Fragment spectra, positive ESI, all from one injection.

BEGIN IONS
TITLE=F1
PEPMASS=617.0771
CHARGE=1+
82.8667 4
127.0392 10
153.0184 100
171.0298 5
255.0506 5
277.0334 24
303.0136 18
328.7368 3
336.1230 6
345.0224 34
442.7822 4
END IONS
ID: The ion is C27H21O17+. Likely class: Tannins. Estimated probability 0.99. tR 228 s.
Annotated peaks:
  127.0392: C6H7O3+
  153.0184: C7H5O4+
  171.0298: C7H7O5+
  255.0506: C11H11O7+
  277.0334: C13H9O7+

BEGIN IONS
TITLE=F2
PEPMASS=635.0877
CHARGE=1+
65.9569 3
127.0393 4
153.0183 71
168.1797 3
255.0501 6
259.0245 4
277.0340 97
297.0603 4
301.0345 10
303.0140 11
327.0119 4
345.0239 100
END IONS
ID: The ion is C27H23O18+. Likely class: Tannins. Estimated probability 1.00. tR 224 s.
Annotated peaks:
  153.0183: C7H5O4+
  255.0501: C11H11O7+
  277.0340: C13H9O7+
  301.0345: C15H9O7+
  345.0239: C16H9O9+

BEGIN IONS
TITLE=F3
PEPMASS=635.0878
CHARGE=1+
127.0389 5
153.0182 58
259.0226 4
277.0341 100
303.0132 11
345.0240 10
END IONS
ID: The ion is C27H23O18+. Likely class: Tannins. Estimated probability 1.00. tR 225 s.
Annotated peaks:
  127.0389: C6H7O3+
  153.0182: C7H5O4+
  277.0341: C13H9O7+
  345.0240: C16H9O9+

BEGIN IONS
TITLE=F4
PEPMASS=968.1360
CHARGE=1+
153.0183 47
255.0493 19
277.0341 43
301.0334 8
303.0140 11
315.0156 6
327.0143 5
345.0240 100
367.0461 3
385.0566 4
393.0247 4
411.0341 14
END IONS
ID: The ion is C42H34NO26+. Another ion of the same compound would help confirm this. Estimated probability 0.90. tR 228 s.
Annotated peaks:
  153.0183: C7H5O4+
  255.0493: C11H11O7+
  277.0341: C13H9O7+
  301.0334: C15H9O7+
  345.0240: C16H9O9+
  411.0341: C20H11O10+

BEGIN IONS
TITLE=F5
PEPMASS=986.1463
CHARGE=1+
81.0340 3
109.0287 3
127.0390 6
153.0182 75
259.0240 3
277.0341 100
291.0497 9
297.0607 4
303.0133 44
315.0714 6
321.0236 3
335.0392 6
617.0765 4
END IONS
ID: Likely formula C42H32O27 ([M+NH4]+, ion C42H36NO27+). Likely class: Tannins. Estimated probability 0.93. tR 227 s.
Ranked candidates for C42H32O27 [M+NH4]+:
  COC(=O)c1cc(O)c(O)c(O)c1Oc1cc(C(=O)OC2OC3COC(=O)c4cc(O)c(O)c(O)c4-c4c(cc(O)c(O)c4O)C(=O)OC3C(OC(=O)c3cc(O)c(O)c(O)c3)C2O)cc(O)c1O (in silico) (0.09)
  COC(=O)CC1C(=O)OC2C3COC(=O)c4cc(O)c(O)c(O)c4-c4c(cc(O)c(O)c4O)C(=O)OC2C(OC(=O)c2cc(O)c(O)c4c2C1C(O)C(=O)O4)C(OC(=O)c1cc(O)c(O)c(O)c1)O3 (0.05)
  COC1OC2COC(=O)c3cc(O)c(O)c(O)c3-c3c(cc(O)c(O)c3O)C(=O)OC2C(OC(=O)c2cc(O)c(O)c(O)c2)C1OC(=O)c1cc(O)c(O)c(O)c1Oc1cc(C(=O)O)cc(O)c1O (0.04)
  not listed (0.82)
Annotated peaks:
  127.0390: C6H7O3+
  153.0182: C7H5O4+
  277.0341: C13H9O7+
  291.0497: C14H11O7+
  315.0714: C13H15O9+
  335.0392: C15H11O9+

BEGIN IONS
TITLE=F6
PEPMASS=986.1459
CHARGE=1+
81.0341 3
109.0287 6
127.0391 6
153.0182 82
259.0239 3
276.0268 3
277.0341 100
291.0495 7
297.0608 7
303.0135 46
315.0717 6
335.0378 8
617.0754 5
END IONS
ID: Likely formula C42H32O27 ([M+NH4]+, ion C42H36NO27+). Likely class: Tannins. Estimated probability 0.93. tR 221 s.
Ranked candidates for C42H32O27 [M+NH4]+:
  COC(=O)c1cc(O)c(O)c(O)c1Oc1cc(C(=O)OC2OC3COC(=O)c4cc(O)c(O)c(O)c4-c4c(cc(O)c(O)c4O)C(=O)OC3C(OC(=O)c3cc(O)c(O)c(O)c3)C2O)cc(O)c1O (in silico) (0.09)
  COC(=O)CC1C(=O)OC2C3COC(=O)c4cc(O)c(O)c(O)c4-c4c(cc(O)c(O)c4O)C(=O)OC2C(OC(=O)c2cc(O)c(O)c4c2C1C(O)C(=O)O4)C(OC(=O)c1cc(O)c(O)c(O)c1)O3 (0.05)
  COC1OC2COC(=O)c3cc(O)c(O)c(O)c3-c3c(cc(O)c(O)c3O)C(=O)OC2C(OC(=O)c2cc(O)c(O)c(O)c2)C1OC(=O)c1cc(O)c(O)c(O)c1Oc1cc(C(=O)O)cc(O)c1O (0.04)
  not listed (0.82)
Annotated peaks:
  109.0287: C6H5O2+
  127.0391: C6H7O3+
  153.0182: C7H5O4+
  277.0341: C13H9O7+
  291.0495: C14H11O7+
  297.0608: C13H13O8+
  315.0717: C13H15O9+
  617.0754: C27H21O17+

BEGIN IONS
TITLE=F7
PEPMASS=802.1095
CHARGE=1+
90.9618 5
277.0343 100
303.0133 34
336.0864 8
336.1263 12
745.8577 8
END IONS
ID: Likely formula C34H24O22 ([M+NH4]+, ion C34H28NO22+). Likely class: Tannins. Estimated probability 0.95. tR 221 s.
Ranked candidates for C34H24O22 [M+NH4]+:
  Pedunculagin, O=C1OCC2OC(O)C3OC(=O)c4cc(O)c(O)c(O)c4-c4c(cc(O)c(O)c4O)C(=O)OC3C2OC(=O)c2cc(O)c(O)c(O)c2-c2c1cc(O)c(O)c2O (0.35)
  not listed (0.65)
Annotated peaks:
  277.0343: C13H9O7+
  336.0864: C19H14NO5+

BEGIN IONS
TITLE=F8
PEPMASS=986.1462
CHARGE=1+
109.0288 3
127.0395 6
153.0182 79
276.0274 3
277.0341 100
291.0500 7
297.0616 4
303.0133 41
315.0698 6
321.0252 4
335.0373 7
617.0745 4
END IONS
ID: Likely formula C42H32O27 ([M+NH4]+, ion C42H36NO27+). Likely class: Tannins. Estimated probability 0.93. tR 230 s.
Ranked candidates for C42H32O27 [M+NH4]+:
  COC(=O)c1cc(O)c(O)c(O)c1Oc1cc(C(=O)OC2OC3COC(=O)c4cc(O)c(O)c(O)c4-c4c(cc(O)c(O)c4O)C(=O)OC3C(OC(=O)c3cc(O)c(O)c(O)c3)C2O)cc(O)c1O (in silico) (0.09)
  COC(=O)CC1C(=O)OC2C3COC(=O)c4cc(O)c(O)c(O)c4-c4c(cc(O)c(O)c4O)C(=O)OC2C(OC(=O)c2cc(O)c(O)c4c2C1C(O)C(=O)O4)C(OC(=O)c1cc(O)c(O)c(O)c1)O3 (0.05)
  COC1OC2COC(=O)c3cc(O)c(O)c(O)c3-c3c(cc(O)c(O)c3O)C(=O)OC2C(OC(=O)c2cc(O)c(O)c(O)c2)C1OC(=O)c1cc(O)c(O)c(O)c1Oc1cc(C(=O)O)cc(O)c1O (0.04)
  not listed (0.82)
Annotated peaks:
  127.0395: C6H7O3+
  153.0182: C7H5O4+
  277.0341: C13H9O7+
  291.0500: C14H11O7+
  315.0698: C13H15O9+
  321.0252: C14H9O9+

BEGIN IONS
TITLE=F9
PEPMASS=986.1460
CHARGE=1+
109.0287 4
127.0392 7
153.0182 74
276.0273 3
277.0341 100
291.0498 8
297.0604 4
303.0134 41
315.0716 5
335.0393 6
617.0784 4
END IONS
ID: Likely formula C42H32O27 ([M+NH4]+, ion C42H36NO27+). Likely class: Tannins. Estimated probability 0.93. tR 224 s.
Ranked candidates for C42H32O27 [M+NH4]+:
  COC(=O)c1cc(O)c(O)c(O)c1Oc1cc(C(=O)OC2OC3COC(=O)c4cc(O)c(O)c(O)c4-c4c(cc(O)c(O)c4O)C(=O)OC3C(OC(=O)c3cc(O)c(O)c(O)c3)C2O)cc(O)c1O (in silico) (0.09)
  COC(=O)CC1C(=O)OC2C3COC(=O)c4cc(O)c(O)c(O)c4-c4c(cc(O)c(O)c4O)C(=O)OC2C(OC(=O)c2cc(O)c(O)c4c2C1C(O)C(=O)O4)C(OC(=O)c1cc(O)c(O)c(O)c1)O3 (0.05)
  COC1OC2COC(=O)c3cc(O)c(O)c(O)c3-c3c(cc(O)c(O)c3O)C(=O)OC2C(OC(=O)c2cc(O)c(O)c(O)c2)C1OC(=O)c1cc(O)c(O)c(O)c1Oc1cc(C(=O)O)cc(O)c1O (0.04)
  not listed (0.82)
Annotated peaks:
  127.0392: C6H7O3+
  153.0182: C7H5O4+
  277.0341: C13H9O7+
  291.0498: C14H11O7+
  297.0604: C13H13O8+
  315.0716: C13H15O9+
  335.0393: C15H11O9+
  617.0784: C27H21O17+

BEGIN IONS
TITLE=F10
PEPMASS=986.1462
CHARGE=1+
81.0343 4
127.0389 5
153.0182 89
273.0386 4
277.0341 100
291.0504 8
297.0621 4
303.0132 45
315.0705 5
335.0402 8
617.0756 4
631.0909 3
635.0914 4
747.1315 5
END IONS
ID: Likely formula C42H32O27 ([M+NH4]+, ion C42H36NO27+). Likely class: Tannins. Estimated probability 0.93. tR 222 s.
Ranked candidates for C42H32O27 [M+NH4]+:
  COC(=O)c1cc(O)c(O)c(O)c1Oc1cc(C(=O)OC2OC3COC(=O)c4cc(O)c(O)c(O)c4-c4c(cc(O)c(O)c4O)C(=O)OC3C(OC(=O)c3cc(O)c(O)c(O)c3)C2O)cc(O)c1O (in silico) (0.09)
  COC(=O)CC1C(=O)OC2C3COC(=O)c4cc(O)c(O)c(O)c4-c4c(cc(O)c(O)c4O)C(=O)OC2C(OC(=O)c2cc(O)c(O)c4c2C1C(O)C(=O)O4)C(OC(=O)c1cc(O)c(O)c(O)c1)O3 (0.05)
  COC1OC2COC(=O)c3cc(O)c(O)c(O)c3-c3c(cc(O)c(O)c3O)C(=O)OC2C(OC(=O)c2cc(O)c(O)c(O)c2)C1OC(=O)c1cc(O)c(O)c(O)c1Oc1cc(C(=O)O)cc(O)c1O (0.04)
  not listed (0.82)
Annotated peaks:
  127.0389: C6H7O3+
  153.0182: C7H5O4+
  277.0341: C13H9O7+
  291.0504: C14H11O7+
  297.0621: C13H13O8+
  315.0705: C13H15O9+
  335.0402: C15H11O9+
  617.0756: C27H21O17+
  747.1315: C40H27O15+

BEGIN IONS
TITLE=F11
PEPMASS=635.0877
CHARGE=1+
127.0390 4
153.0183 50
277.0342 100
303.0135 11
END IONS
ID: The ion is C27H23O18+. Likely class: Tannins. Estimated probability 1.00. tR 227 s.
Annotated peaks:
  153.0183: C7H5O4+
  277.0342: C13H9O7+

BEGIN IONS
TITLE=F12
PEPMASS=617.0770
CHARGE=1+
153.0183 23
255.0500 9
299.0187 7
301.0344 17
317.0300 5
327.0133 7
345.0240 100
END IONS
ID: The ion is C27H21O17+. Likely class: Tannins. Estimated probability 0.99. tR 224 s.
Annotated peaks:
  153.0183: C7H5O4+
  255.0500: C11H11O7+
  301.0344: C15H9O7+
  317.0300: C15H9O8+
  345.0240: C16H9O9+

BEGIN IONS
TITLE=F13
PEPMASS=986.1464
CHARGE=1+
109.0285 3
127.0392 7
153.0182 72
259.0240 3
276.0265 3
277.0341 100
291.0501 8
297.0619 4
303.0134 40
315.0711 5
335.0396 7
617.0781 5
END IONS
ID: Likely formula C42H32O27 ([M+NH4]+, ion C42H36NO27+). Likely class: Tannins. Estimated probability 0.93. tR 229 s.
Ranked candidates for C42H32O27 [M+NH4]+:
  COC(=O)c1cc(O)c(O)c(O)c1Oc1cc(C(=O)OC2OC3COC(=O)c4cc(O)c(O)c(O)c4-c4c(cc(O)c(O)c4O)C(=O)OC3C(OC(=O)c3cc(O)c(O)c(O)c3)C2O)cc(O)c1O (in silico) (0.09)
  COC(=O)CC1C(=O)OC2C3COC(=O)c4cc(O)c(O)c(O)c4-c4c(cc(O)c(O)c4O)C(=O)OC2C(OC(=O)c2cc(O)c(O)c4c2C1C(O)C(=O)O4)C(OC(=O)c1cc(O)c(O)c(O)c1)O3 (0.05)
  COC1OC2COC(=O)c3cc(O)c(O)c(O)c3-c3c(cc(O)c(O)c3O)C(=O)OC2C(OC(=O)c2cc(O)c(O)c(O)c2)C1OC(=O)c1cc(O)c(O)c(O)c1Oc1cc(C(=O)O)cc(O)c1O (0.04)
  not listed (0.82)
Annotated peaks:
  127.0392: C6H7O3+
  153.0182: C7H5O4+
  277.0341: C13H9O7+
  291.0501: C14H11O7+
  297.0619: C13H13O8+
  315.0711: C13H15O9+
  335.0396: C15H11O9+
  617.0781: C27H21O17+

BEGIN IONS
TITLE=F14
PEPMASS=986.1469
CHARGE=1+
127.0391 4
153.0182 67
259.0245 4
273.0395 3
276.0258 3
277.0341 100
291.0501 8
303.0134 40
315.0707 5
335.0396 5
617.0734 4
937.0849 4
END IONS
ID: Likely formula C42H32O27 ([M+NH4]+, ion C42H36NO27+). Likely class: Tannins. Estimated probability 0.93. tR 230 s.
Ranked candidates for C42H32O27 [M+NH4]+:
  COC(=O)c1cc(O)c(O)c(O)c1Oc1cc(C(=O)OC2OC3COC(=O)c4cc(O)c(O)c(O)c4-c4c(cc(O)c(O)c4O)C(=O)OC3C(OC(=O)c3cc(O)c(O)c(O)c3)C2O)cc(O)c1O (in silico) (0.09)
  COC(=O)CC1C(=O)OC2C3COC(=O)c4cc(O)c(O)c(O)c4-c4c(cc(O)c(O)c4O)C(=O)OC2C(OC(=O)c2cc(O)c(O)c4c2C1C(O)C(=O)O4)C(OC(=O)c1cc(O)c(O)c(O)c1)O3 (0.05)
  COC1OC2COC(=O)c3cc(O)c(O)c(O)c3-c3c(cc(O)c(O)c3O)C(=O)OC2C(OC(=O)c2cc(O)c(O)c(O)c2)C1OC(=O)c1cc(O)c(O)c(O)c1Oc1cc(C(=O)O)cc(O)c1O (0.04)
  not listed (0.82)
Annotated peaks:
  127.0391: C6H7O3+
  153.0182: C7H5O4+
  277.0341: C13H9O7+
  291.0501: C14H11O7+
  315.0707: C13H15O9+
  335.0396: C15H11O9+

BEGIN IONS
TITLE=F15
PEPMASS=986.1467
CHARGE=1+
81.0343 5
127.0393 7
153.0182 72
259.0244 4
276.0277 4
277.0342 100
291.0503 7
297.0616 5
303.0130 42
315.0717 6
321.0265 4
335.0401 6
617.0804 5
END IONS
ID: Likely formula C42H32O27 ([M+NH4]+, ion C42H36NO27+). Likely class: Tannins. Estimated probability 0.93. tR 223 s.
Ranked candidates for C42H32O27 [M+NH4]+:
  COC(=O)c1cc(O)c(O)c(O)c1Oc1cc(C(=O)OC2OC3COC(=O)c4cc(O)c(O)c(O)c4-c4c(cc(O)c(O)c4O)C(=O)OC3C(OC(=O)c3cc(O)c(O)c(O)c3)C2O)cc(O)c1O (in silico) (0.09)
  COC(=O)CC1C(=O)OC2C3COC(=O)c4cc(O)c(O)c(O)c4-c4c(cc(O)c(O)c4O)C(=O)OC2C(OC(=O)c2cc(O)c(O)c4c2C1C(O)C(=O)O4)C(OC(=O)c1cc(O)c(O)c(O)c1)O3 (0.05)
  COC1OC2COC(=O)c3cc(O)c(O)c(O)c3-c3c(cc(O)c(O)c3O)C(=O)OC2C(OC(=O)c2cc(O)c(O)c(O)c2)C1OC(=O)c1cc(O)c(O)c(O)c1Oc1cc(C(=O)O)cc(O)c1O (0.04)
  not listed (0.82)
Annotated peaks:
  81.0343: C5H5O+
  127.0393: C6H7O3+
  153.0182: C7H5O4+
  277.0342: C13H9O7+
  291.0503: C14H11O7+
  297.0616: C13H13O8+
  315.0717: C13H15O9+
  335.0401: C15H11O9+

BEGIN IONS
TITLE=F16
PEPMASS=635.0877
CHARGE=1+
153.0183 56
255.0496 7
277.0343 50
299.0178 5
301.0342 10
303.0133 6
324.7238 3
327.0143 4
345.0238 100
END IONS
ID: Likely formula C27H22O18 ([M+H]+, ion C27H23O18+). Likely class: Tannins. Estimated probability 0.99. tR 223 s.
Ranked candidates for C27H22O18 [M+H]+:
  Punicacortein B, O=C(OCC(O)C(O)C1OC(=O)c2cc(O)c(O)c(O)c2-c2c(O)c(O)c(O)c3c2C(=O)OC1C3O)c1cc(O)c(O)c(O)c1 (0.10)
  Punicacortein A, O=C(OC(CO)C(O)C1OC(=O)c2cc(O)c(O)c(O)c2-c2c(O)c(O)c(O)c3c2C(=O)OC1C3O)c1cc(O)c(O)c(O)c1 (0.09)
  O=CC(O)C(OC(=O)c1cc(O)c(O)c(O)c1)C1OC(=O)c2cc(O)c(O)c(O)c2-c2c(cc(O)c(O)c2O)C(=O)OCC1O (0.07)
  Hippomannin A, O=CC(OC(=O)c1cc(O)c(O)c(O)c1)C(O)C1OC(=O)c2cc(O)c(O)c(O)c2-c2c(cc(O)c(O)c2O)C(=O)OCC1O (0.05)
  not listed (0.69)
Annotated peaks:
  153.0183: C7H5O4+
  255.0496: C11H11O7+
  277.0343: C13H9O7+
  301.0342: C15H9O7+
  345.0238: C16H9O9+

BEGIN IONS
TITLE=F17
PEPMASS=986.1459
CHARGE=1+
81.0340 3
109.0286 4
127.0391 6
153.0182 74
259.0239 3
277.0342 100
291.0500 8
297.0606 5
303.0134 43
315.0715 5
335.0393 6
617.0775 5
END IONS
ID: Likely formula C42H32O27 ([M+NH4]+, ion C42H36NO27+). Likely class: Tannins. Estimated probability 0.93. tR 226 s.
Ranked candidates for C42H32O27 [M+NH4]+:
  COC(=O)c1cc(O)c(O)c(O)c1Oc1cc(C(=O)OC2OC3COC(=O)c4cc(O)c(O)c(O)c4-c4c(cc(O)c(O)c4O)C(=O)OC3C(OC(=O)c3cc(O)c(O)c(O)c3)C2O)cc(O)c1O (in silico) (0.09)
  COC(=O)CC1C(=O)OC2C3COC(=O)c4cc(O)c(O)c(O)c4-c4c(cc(O)c(O)c4O)C(=O)OC2C(OC(=O)c2cc(O)c(O)c4c2C1C(O)C(=O)O4)C(OC(=O)c1cc(O)c(O)c(O)c1)O3 (0.05)
  COC1OC2COC(=O)c3cc(O)c(O)c(O)c3-c3c(cc(O)c(O)c3O)C(=O)OC2C(OC(=O)c2cc(O)c(O)c(O)c2)C1OC(=O)c1cc(O)c(O)c(O)c1Oc1cc(C(=O)O)cc(O)c1O (0.04)
  not listed (0.82)
Annotated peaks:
  127.0391: C6H7O3+
  153.0182: C7H5O4+
  277.0342: C13H9O7+
  291.0500: C14H11O7+
  297.0606: C13H13O8+
  315.0715: C13H15O9+
  335.0393: C15H11O9+
  617.0775: C27H21O17+

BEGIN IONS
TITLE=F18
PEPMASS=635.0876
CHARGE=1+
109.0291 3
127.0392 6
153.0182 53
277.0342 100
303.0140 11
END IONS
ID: The ion is C27H23O18+. Likely class: Tannins. Estimated probability 1.00. tR 228 s.
Annotated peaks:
  127.0392: C6H7O3+
  153.0182: C7H5O4+
  277.0342: C13H9O7+

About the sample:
Organism: Medinilla magnifica
Instrument: Orbitrap Fusion
Setting: botanical garden, adult live plants
Material: leaf
Title: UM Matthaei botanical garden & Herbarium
